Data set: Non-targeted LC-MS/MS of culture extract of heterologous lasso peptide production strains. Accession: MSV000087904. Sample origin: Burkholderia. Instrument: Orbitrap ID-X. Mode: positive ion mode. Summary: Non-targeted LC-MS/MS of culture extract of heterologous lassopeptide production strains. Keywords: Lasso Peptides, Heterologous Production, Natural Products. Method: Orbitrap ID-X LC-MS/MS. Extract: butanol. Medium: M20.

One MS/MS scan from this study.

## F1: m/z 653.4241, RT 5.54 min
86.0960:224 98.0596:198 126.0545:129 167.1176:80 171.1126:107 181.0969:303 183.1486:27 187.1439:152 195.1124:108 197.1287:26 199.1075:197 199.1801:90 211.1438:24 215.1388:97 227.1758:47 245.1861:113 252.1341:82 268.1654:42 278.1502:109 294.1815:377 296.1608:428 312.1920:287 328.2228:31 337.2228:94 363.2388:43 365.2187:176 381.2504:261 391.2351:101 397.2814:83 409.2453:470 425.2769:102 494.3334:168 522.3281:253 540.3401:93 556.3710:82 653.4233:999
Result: C32H57N6O8+; most likely C32H56N6O8 as [M+H]+. No structure assigned. Class: Polypeptides. Confidence 0.95.
Annotated peaks: m/z 86.0960 C5H12N+ | m/z 98.0596 C5H8NO+ | m/z 126.0545 C6H8NO2+ | m/z 167.1176 C9H15N2O+ | m/z 171.1126 C8H15N2O2+ | m/z 181.0969 C9H13N2O2+ | m/z 183.1486 C10H19N2O+ | m/z 187.1439 C9H19N2O2+ | m/z 195.1124 C10H15N2O2+ | m/z 197.1287 C10H17N2O2+ | m/z 199.1075 C9H15N2O3+ | m/z 199.1801 C11H23N2O+ | m/z 211.1438 C11H19N2O2+ | m/z 215.1388 C10H19N2O3+ | m/z 227.1758 C12H23N2O2+ | m/z 245.1861 C12H25N2O3+ | m/z 252.1341 C12H18N3O3+ | m/z 268.1654 C13H22N3O3+ | m/z 278.1502 C14H20N3O3+ | m/z 294.1815 C15H24N3O3+ | m/z 296.1608 C14H22N3O4+ | m/z 312.1920 C15H26N3O4+ | m/z 328.2228 C16H30N3O4+ | m/z 381.2504 C19H33N4O4+ | m/z 391.2351 C20H31N4O4+ | m/z 409.2453 C20H33N4O5+ | m/z 425.2769 C21H37N4O5+ | m/z 494.3334 C25H44N5O5+ loss of C7H13NO3 | m/z 522.3281 C26H44N5O6+ loss of C6H13NO2 | m/z 540.3401 C26H46N5O7+ loss of C6H11NO | m/z 556.3710 C27H50N5O7+ loss of C5H7NO | m/z 653.4233 C32H57N6O8+ (precursor)
